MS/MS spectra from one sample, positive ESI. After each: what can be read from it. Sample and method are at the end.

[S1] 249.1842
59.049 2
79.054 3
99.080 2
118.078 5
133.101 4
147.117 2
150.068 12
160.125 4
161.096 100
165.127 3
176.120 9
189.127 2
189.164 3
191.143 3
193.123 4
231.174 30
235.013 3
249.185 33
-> Best ion formula, uncertain: C16H25O2+. (p = 0.86). RT 535 s.
Peak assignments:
  133.101: C10H13+
  150.068: C9H10O2+•
  161.096: C11H13O+ (loss of C5H12O)
  231.174: C16H23O+ (loss of H2O)
  249.185: C16H25O2+ precursor

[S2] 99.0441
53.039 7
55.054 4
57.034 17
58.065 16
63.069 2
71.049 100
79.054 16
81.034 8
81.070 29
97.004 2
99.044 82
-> Ion formula C5H7O2+; adduct and structure open. (p = 1.00). RT 541 s.
Possible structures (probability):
  30% Levulinic acid, CC(=O)CCC(=O)O as [M+H-H2O]+
  5% 2-methylbut-2-enedial, CC(C=O)=CC=O as [M+H]+
  3% alpha-Angelica lactone, CC1=CCC(=O)O1 as [M+H]+
  62% other
Peak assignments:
  53.039: C4H5+ (loss of CH2O2)
  57.034: C3H5O+ (loss of C2H2O)
  71.049: C4H7O+ (loss of CO)
  81.034: C5H5O+ (loss of H2O)
  99.044: C5H7O2+ precursor

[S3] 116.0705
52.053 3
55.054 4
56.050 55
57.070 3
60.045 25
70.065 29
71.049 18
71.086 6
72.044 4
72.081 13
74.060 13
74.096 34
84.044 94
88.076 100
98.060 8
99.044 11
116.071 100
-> Ion formula C5H10NO2+; adduct and structure open. (p = 1.00). RT 537 s.
Peak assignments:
  56.050: C3H6N+ (loss of C2H4O2)
  60.045: C2H6NO+ (loss of C3H4O)
  70.065: C4H8N+ (loss of CH2O2)
  71.049: C4H7O+ (loss of CH3NO)
  72.044: C3H6NO+ (loss of C2H4O)
  72.081: C4H10N+ (loss of CO2)
  74.060: C3H8NO+ (loss of C2H2O)
  84.044: C4H6NO+ (loss of CH4O)
  88.076: C4H10NO+ (loss of CO)
  98.060: C5H8NO+ (loss of H2O)
  99.044: C5H7O2+ (loss of NH3)
  116.071: C5H10NO2+ precursor

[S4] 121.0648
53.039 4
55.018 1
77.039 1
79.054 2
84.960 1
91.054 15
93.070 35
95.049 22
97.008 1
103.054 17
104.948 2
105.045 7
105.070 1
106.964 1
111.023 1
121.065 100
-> Ion formula C8H9O+; adduct and structure open. (p = 1.00). RT 539 s.
Peak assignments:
  53.039: C4H5+ (loss of C4H4O)
  79.054: C6H7+ (loss of C2H2O)
  91.054: C7H7+ (loss of CH2O)
  93.070: C7H9+ (loss of CO)
  95.049: C6H7O+ (loss of C2H2)
  103.054: C8H7+ (loss of H2O)
  121.065: C8H9O+ precursor

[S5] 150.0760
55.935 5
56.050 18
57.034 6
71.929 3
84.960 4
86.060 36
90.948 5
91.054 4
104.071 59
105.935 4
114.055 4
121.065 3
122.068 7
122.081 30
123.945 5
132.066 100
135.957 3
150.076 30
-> Ion C5H12NO4+, likely [M+H]+ of C5H11NO4; structure open. (p = 0.98). RT 537 s.
Possible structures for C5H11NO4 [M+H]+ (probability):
  24% N-[1,3-dihydroxy-2-(hydroxymethyl)propan-2-yl]formamide, O=CNC(CO)(CO)CO
  6% N-(2,3,4-trihydroxybutyl)formamide, O=CNCC(O)C(O)CO
  70% other
Peak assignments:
  56.050: C3H6N+ (loss of C2H6O4)
  57.034: C3H5O+ (loss of C2H7NO3)
  86.060: C4H8NO+ (loss of CH2O2 + H2O)
  104.071: C4H10NO2+ (loss of CH2O2)
  114.055: C5H8NO2+ (loss of 2 H2O)
  122.081: C4H12NO3+ (loss of CO)
  132.066: C5H10NO3+ (loss of H2O)
  150.076: C5H12NO4+ precursor

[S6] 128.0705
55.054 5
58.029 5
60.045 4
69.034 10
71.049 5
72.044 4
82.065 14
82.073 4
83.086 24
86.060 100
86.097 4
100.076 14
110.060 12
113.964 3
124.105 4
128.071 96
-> Ion formula C6H10NO2+; adduct and structure open. (p = 0.99). RT 532 s.
Peak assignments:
  55.054: C4H7+ (loss of C2H3NO2)
  58.029: C2H4NO+ (loss of C4H6O)
  69.034: C4H5O+ (loss of C2H5NO)
  71.049: C4H7O+ (loss of C2H3NO)
  72.044: C3H6NO+ (loss of C3H4O)
  82.065: C5H8N+ (loss of CH2O2)
  86.060: C4H8NO+ (loss of C2H2O)
  100.076: C5H10NO+ (loss of CO)
  110.060: C6H8NO+ (loss of H2O)
  128.071: C6H10NO2+ precursor

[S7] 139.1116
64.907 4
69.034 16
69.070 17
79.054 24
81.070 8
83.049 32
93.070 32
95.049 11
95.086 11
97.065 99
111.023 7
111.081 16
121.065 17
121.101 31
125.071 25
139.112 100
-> Ion formula C9H15O+; adduct and structure open. (p = 0.99). RT 539 s.
Peak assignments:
  69.034: C4H5O+ (loss of C5H10)
  69.070: C5H9+ (loss of C4H6O)
  79.054: C6H7+ (loss of C3H8O)
  81.070: C6H9+ (loss of C3H6O)
  83.049: C5H7O+ (loss of C4H8)
  93.070: C7H9+ (loss of C2H6O)
  95.049: C6H7O+ (loss of C3H8)
  95.086: C7H11+ (loss of C2H4O)
  97.065: C6H9O+ (loss of C3H6)
  111.081: C7H11O+ (loss of C2H4)
  121.101: C9H13+ (loss of H2O)
  139.112: C9H15O+ precursor

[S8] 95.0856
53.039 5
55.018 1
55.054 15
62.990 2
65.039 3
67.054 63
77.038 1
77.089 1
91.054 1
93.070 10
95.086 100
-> Ion formula C7H11+; adduct and structure open. (p = 1.00). RT 534 s.
Peak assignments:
  53.039: C4H5+ (loss of C3H6)
  55.054: C4H7+ (loss of C3H4)
  65.039: C5H5+ (loss of C2H6)
  67.054: C5H7+ (loss of C2H4)
  95.086: C7H11+ precursor

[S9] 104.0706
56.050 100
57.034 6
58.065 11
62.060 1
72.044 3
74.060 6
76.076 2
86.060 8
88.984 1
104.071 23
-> Ion formula C4H10NO2+; adduct and structure open. (p = 1.00). RT 541 s.
Peak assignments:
  56.050: C3H6N+ (loss of CH4O2)
  57.034: C3H5O+ (loss of CH5NO)
  58.065: C3H8N+ (loss of CH2O2)
  74.060: C3H8NO+ (loss of CH2O)
  86.060: C4H8NO+ (loss of H2O)
  104.071: C4H10NO2+ precursor

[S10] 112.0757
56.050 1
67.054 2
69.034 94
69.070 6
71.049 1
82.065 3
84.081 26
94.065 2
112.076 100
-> Ion formula C6H10NO+; adduct and structure open. (p = 1.00). RT 531 s.
Peak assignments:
  69.034: C4H5O+ (loss of C2H5N)
  69.070: C5H9+ (loss of HNCO)
  84.081: C5H10N+ (loss of CO)
  112.076: C6H10NO+ precursor

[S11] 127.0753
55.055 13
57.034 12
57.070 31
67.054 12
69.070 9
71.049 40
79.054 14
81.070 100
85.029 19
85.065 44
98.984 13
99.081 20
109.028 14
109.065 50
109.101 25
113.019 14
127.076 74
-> Ion formula C7H11O2+; adduct and structure open. (p = 1.00). RT 541 s.
Peak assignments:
  55.055: C4H7+ (loss of C3H4O2)
  57.034: C3H5O+ (loss of C4H6O)
  57.070: C4H9+ (loss of C3H2O2)
  67.054: C5H7+ (loss of C2H4O2)
  69.070: C5H9+ (loss of C2H2O2)
  71.049: C4H7O+ (loss of C3H4O)
  79.054: C6H7+ (loss of CH4O2)
  81.070: C6H9+ (loss of CH2O2)
  85.029: C4H5O2+ (loss of C3H6)
  85.065: C5H9O+ (loss of C2H2O)
  99.081: C6H11O+ (loss of CO)
  109.065: C7H9O+ (loss of H2O)
  127.076: C7H11O2+ precursor

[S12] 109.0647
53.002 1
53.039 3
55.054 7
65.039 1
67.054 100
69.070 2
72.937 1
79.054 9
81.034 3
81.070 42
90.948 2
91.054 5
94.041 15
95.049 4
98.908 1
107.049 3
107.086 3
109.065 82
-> Ion formula C7H9O+; adduct and structure open. (p = 1.00). RT 536 s.
Peak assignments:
  55.054: C4H7+ (loss of C3H2O)
  67.054: C5H7+ (loss of C2H2O)
  79.054: C6H7+ (loss of CH2O)
  81.070: C6H9+ (loss of CO)
  91.054: C7H7+ (loss of H2O)
  94.041: C6H6O+•
  95.049: C6H7O+ (loss of CH2)
  109.065: C7H9O+ precursor

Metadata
Mass spectrometer: Q Exactive HF
Study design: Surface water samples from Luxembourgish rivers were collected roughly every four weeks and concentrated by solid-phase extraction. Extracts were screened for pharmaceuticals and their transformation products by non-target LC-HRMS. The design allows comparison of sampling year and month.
Setting: river, Luxembourg monitoring
Material: river surface water
Method: LC-HRMS Q Exactive HF, positive mode
Extract: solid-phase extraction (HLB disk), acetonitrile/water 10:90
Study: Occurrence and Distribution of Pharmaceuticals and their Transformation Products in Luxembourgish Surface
